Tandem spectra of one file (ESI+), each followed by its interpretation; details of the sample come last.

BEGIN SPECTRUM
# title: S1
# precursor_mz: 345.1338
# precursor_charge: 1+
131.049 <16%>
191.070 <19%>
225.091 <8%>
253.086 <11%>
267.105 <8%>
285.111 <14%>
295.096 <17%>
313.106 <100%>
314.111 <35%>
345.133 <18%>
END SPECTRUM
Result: Ion formula C19H21O6+; adduct and structure open. Confidence 0.99. It comes off at 4.9 min.
Annotated peaks: m/z 131.049 C9H7O+; m/z 191.070 C11H11O3+ loss of C8H10O3; m/z 225.091 C15H13O2+ loss of C4H8O4; m/z 253.086 C16H13O3+ loss of C3H8O3; m/z 285.111 C17H17O4+ loss of C2H4O2; m/z 295.096 C18H15O4+ loss of CH6O2; m/z 313.106 C18H17O5+ loss of CH4O; m/z 345.133 C19H21O6+ precursor

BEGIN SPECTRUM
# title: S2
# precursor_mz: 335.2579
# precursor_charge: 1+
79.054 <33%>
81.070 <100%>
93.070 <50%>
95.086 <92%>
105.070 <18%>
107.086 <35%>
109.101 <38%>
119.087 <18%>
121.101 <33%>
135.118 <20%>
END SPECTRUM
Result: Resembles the [M+H]+ spectrum of FA 20:3 (m/z 307.2632); the precursor differs by +CO. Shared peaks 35, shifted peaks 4. Formula C21H34O3, [M+H]+. Treat the relationship as a lead only. It comes off at 5.1 min.
Annotated peaks: m/z 79.054 C6H7+; m/z 81.070 C6H9+; m/z 93.070 C7H9+; m/z 95.086 C7H11+; m/z 105.070 C8H9+; m/z 107.086 C8H11+; m/z 109.101 C8H13+; m/z 121.101 C9H13+

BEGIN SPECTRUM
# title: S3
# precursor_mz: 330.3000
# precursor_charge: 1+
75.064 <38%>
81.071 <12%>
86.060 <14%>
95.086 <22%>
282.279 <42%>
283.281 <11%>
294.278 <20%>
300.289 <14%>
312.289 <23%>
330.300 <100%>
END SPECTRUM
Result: Ion formula C19H40NO3+; adduct and structure open. Confidence 0.99. It comes off at 5.1 min.
Annotated peaks: m/z 81.071 C6H9+; m/z 86.060 C4H8NO+; m/z 95.086 C7H11+; m/z 282.279 C18H36NO+ loss of CH4O2; m/z 294.278 C19H36NO+ loss of 2 H2O; m/z 300.289 C18H38NO2+ loss of CH2O; m/z 312.289 C19H38NO2+ loss of H2O; m/z 330.300 C19H40NO3+ precursor

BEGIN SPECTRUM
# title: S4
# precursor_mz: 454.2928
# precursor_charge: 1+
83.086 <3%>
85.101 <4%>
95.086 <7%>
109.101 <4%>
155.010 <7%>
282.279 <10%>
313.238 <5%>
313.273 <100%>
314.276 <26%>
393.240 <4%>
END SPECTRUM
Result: LPE 16:0, C21H44NO7P, [M+H]+; lysophosphatidylethanolamine by its class-specific fragments. The spectrum gives chain length, not branching or attachment site. It comes off at 5.1 min.
Annotated peaks: m/z 85.101 C6H13+; m/z 95.086 C7H11+; m/z 155.010 C3H8O5P+; m/z 282.279 C18H36NO+ loss of C3H9O6P; m/z 313.238 C18H33O4+ loss of C3H12NO3P; m/z 313.273 C19H37O3+ loss of C2H8NO4P

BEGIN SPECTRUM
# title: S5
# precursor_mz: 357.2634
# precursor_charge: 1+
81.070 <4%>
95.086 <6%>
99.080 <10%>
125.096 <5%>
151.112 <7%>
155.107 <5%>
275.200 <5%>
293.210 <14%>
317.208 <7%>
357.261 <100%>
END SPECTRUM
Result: Likely formula C20H36O5 ([M+H]+, ion C20H37O5+). Confidence 0.94. It comes off at 5.2 min.
Annotated peaks: m/z 81.070 C6H9+; m/z 95.086 C7H11+; m/z 99.080 C6H11O+; m/z 125.096 C8H13O+; m/z 151.112 C10H15O+; m/z 155.107 C9H15O2+; m/z 275.200 C18H27O2+ loss of C2H10O3; m/z 293.210 C18H29O3+ loss of C2H8O2; m/z 357.261 C20H37O5+ precursor

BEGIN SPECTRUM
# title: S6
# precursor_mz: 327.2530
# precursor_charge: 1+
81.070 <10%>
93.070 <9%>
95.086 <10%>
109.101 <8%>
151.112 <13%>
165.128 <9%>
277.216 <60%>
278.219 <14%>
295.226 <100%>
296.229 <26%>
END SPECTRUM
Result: Likely formula C19H34O4 ([M+H]+, ion C19H35O4+). Confidence 0.97. It comes off at 5.2 min.
Ranked candidates for C19H34O4 [M+H]+: methyl 9,12-dioxooctadecanoate, CCCCCCC(=O)CCC(=O)CCCCCCCC(=O)OC, p=22%; methyl 8,11-dioxooctadecanoate, CCCCCCCC(=O)CCC(=O)CCCCCCC(=O)OC, p=3%; something else, p=75%
Annotated peaks: m/z 81.070 C6H9+; m/z 93.070 C7H9+; m/z 95.086 C7H11+; m/z 109.101 C8H13+; m/z 151.112 C10H15O+ loss of C9H20O3; m/z 165.128 C11H17O+ loss of C8H18O3; m/z 277.216 C18H29O2+ loss of CH6O2; m/z 295.226 C18H31O3+ loss of CH4O

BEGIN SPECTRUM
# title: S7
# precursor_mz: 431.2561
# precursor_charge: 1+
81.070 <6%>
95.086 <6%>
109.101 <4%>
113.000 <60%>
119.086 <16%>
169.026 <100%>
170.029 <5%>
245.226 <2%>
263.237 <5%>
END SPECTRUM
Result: Ion formula C22H40O6P+; adduct and structure open. Another ion of the same compound would help confirm this. Confidence 0.96. It comes off at 5.3 min.
Annotated peaks: m/z 81.070 C6H9+; m/z 95.086 C7H11+; m/z 113.000 CH6O4P+; m/z 119.086 C9H11+; m/z 169.026 C4H10O5P+; m/z 263.237 C18H31O+ loss of C4H9O5P

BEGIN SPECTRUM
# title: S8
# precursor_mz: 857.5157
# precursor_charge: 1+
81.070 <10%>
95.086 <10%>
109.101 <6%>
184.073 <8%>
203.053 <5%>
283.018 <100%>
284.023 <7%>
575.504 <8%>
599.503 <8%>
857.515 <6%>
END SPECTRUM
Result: Likely formula C43H79O13P ([M+Na]+, ion C43H79NaO13P+). Confidence 0.93. It comes off at 5.4 min.
Annotated peaks: m/z 81.070 C6H9+; m/z 95.086 C7H11+; m/z 109.101 C8H13+; m/z 203.053 C6H12NaO6+; m/z 283.018 C6H13NaO9P+; m/z 857.515 C43H79NaO13P+ precursor

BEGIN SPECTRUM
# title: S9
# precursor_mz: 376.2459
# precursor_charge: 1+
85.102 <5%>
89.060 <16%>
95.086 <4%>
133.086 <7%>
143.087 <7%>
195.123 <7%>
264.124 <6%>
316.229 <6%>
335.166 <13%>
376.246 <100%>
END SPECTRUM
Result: Likely formula C20H35NO4 ([M+Na]+, ion C20H35NNaO4+). Another ion of the same compound would help confirm this. Confidence 0.92. It comes off at 5.5 min.
Annotated peaks: m/z 85.102 C6H13+; m/z 95.086 C7H11+; m/z 376.246 C20H35NNaO4+ precursor

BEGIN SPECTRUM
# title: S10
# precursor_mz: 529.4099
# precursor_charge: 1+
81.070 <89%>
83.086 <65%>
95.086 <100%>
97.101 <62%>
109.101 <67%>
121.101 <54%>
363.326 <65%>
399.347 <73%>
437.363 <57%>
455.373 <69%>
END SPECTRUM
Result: Ion formula probably C30H57O7+. Confidence 0.56. It comes off at 5.6 min.
Annotated peaks: m/z 81.070 C6H9+; m/z 83.086 C6H11+; m/z 95.086 C7H11+; m/z 97.101 C7H13+; m/z 109.101 C8H13+; m/z 121.101 C9H13+; m/z 363.326 C24H43O2+ loss of C6H14O5; m/z 399.347 C24H47O4+ loss of C6H10O3; m/z 437.363 C27H49O4+ loss of C3H8O3; m/z 455.373 C27H51O5+ loss of C3H6O2

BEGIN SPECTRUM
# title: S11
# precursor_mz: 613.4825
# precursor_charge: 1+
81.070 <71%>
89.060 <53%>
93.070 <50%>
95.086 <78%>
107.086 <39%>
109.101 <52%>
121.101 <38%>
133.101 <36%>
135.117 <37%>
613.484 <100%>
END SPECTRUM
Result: Ion formula probably C39H65O5+. It comes off at 6.2 min.
Annotated peaks: m/z 81.070 C6H9+; m/z 93.070 C7H9+; m/z 95.086 C7H11+; m/z 107.086 C8H11+; m/z 109.101 C8H13+; m/z 121.101 C9H13+; m/z 133.101 C10H13+; m/z 135.117 C10H15+; m/z 613.484 C39H65O5+ precursor

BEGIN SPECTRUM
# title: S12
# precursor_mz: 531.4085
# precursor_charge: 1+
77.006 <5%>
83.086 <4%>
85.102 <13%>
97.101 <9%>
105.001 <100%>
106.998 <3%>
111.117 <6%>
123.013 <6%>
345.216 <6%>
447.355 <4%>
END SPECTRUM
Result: Likely formula C30H58O5S ([M+H]+, ion C30H59O5S+). Confidence 0.97. It comes off at 6.7 min.
Ranked candidates for C30H58O5S [M+H]+: Didodecyl 3,3'-sulphinylbispropionate, CCCCCCCCCCCCOC(=O)CC[S+]([O-])CCC(=O)OCCCCCCCCCCCC, p=44%; CCCCCCCCCCCCOC(=O)CCSCCC(=O)OCCCCCCC(O)CCCCC, p=4%; CCCCCCCCCCCCOC(=O)CCSCC(O)C(=O)OCCCCCCCCCCCC, p=3%; CCCCCCCCCCCCOC(=O)CCSCCC(=O)OCCCCCCCCCCCCO (in silico), p=3%; something else, p=46%
Annotated peaks: m/z 77.006 C2H5OS+; m/z 83.086 C6H11+; m/z 85.102 C6H13+; m/z 97.101 C7H13+; m/z 105.001 C3H5O2S+; m/z 111.117 C8H15+

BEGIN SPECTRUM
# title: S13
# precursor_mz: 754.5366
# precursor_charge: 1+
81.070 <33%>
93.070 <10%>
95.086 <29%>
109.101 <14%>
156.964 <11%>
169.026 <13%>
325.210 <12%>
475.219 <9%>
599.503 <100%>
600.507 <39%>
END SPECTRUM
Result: Ion formula C42H77NO8P+; adduct and structure open. Likely class: Glycerophospholipids. Confidence 0.98. It comes off at 6.8 min.
Annotated peaks: m/z 81.070 C6H9+; m/z 93.070 C7H9+; m/z 95.086 C7H11+; m/z 109.101 C8H13+; m/z 169.026 C4H10O5P+; m/z 599.503 C39H67O4+ loss of C3H10NO4P

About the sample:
Organism or sample type: Zea mays with Bacillus subtilis
MS platform: Q-Exactive
Preparation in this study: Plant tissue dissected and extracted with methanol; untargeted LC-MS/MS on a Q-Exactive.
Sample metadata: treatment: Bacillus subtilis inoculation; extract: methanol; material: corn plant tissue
Dataset: Corn-Bacillus Interaction V
MassIVE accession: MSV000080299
